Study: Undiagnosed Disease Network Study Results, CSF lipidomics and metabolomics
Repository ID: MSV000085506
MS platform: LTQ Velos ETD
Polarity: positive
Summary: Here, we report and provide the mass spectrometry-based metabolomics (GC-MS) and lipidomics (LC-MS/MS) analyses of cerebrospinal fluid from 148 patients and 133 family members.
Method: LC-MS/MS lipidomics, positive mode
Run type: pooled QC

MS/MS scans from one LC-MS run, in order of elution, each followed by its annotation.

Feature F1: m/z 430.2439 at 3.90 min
115.039|33 / 123.117|171 C9H15+ / 159.065|47 C7H11O4+ / 176.092|54 C7H14NO4+ / 216.123|999 C10H18NO4+
242.139|45 C12H20NO4+ / 298.202|23 / 430.244|310 C21H36NO8+ precursor
Result: Composition C21H36NO8+; not identified further. Likely class: Carboxylic acids and derivatives. Confidence 0.99.

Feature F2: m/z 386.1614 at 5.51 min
91.054|999 C7H7+ / 150.030|86 C6H4N3O2+ / 196.112|24 / 255.088|40 C13H11N4O2+ / 300.150|32
345.135|554 C20H17N4O2+ (C2H3N lost) / 386.162|981 C22H20N5O2+ precursor
Result: Composition C22H20N5O2+; not identified further. Likely class: Benzene and substituted derivatives. Confidence 0.99.

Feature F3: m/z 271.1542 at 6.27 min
93.070|93 C7H9+ / 121.065|999 C8H9O+ / 133.086|86 C6H13O3+ / 147.081|56 C10H11O+ / 165.091|235 C10H13O2+
Result: Composition C14H23O5+; not identified further. Likely class: Phenol ethers. Confidence 1.00.

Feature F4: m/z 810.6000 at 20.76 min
125.000|21 / 146.982|120 / 184.073|999 C5H15NO4P+ / 185.077|29 / 605.542|57
626.521|61 / 627.524|175 C40H69NO4+• / 750.513|24 / 751.516|109 / 810.592|83 C46H85NO8P+ precursor
Result: C46H85NO8P+; most likely C46H84NO8P as [M+H]+. No structure assigned. Likely class: Glycerophospholipids. Confidence 0.94.

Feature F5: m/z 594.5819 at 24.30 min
282.280|23 / 310.311|999 C20H40NO+ / 311.315|179 / 328.322|400 C20H42NO2+ / 329.325|77
Result: C38H76NO3+; most likely C38H75NO3 as [M+H]+. No structure assigned. Likely class: Fatty Acyls. Confidence 0.99.
Chance of each structure for C38H75NO3 [M+H]+: 2-(octadecanoylamino)ethyl octadecanoate, CCCCCCCCCCCCCCCCCC(=O)NCCOC(=O)CCCCCCCCCCCCCCCCC, p=18% | N-(2-hydroxyethyl)-N-octadecanoyloctadecanamide, CCCCCCCCCCCCCCCCCC(=O)N(CCO)C(=O)CCCCCCCCCCCCCCCCC, p=3% | none of these, p=79%

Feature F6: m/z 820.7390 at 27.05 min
95.085|171 C7H11+ / 109.101|153 C8H13+ / 135.117|118 C10H15+ / 265.253|152 C18H33O+ / 521.457|999 C33H61O4+
547.473|421 C35H63O4+ / 549.489|619 C35H65O4+ / 575.504|333 C37H67O4+ / 577.520|116 C37H69O4+ / 603.536|294 C39H71O4+
Result: Level 3: TG 48:2 | C51H94O6 | [M+NH4]+. Only the total of carbons and double bonds is known.
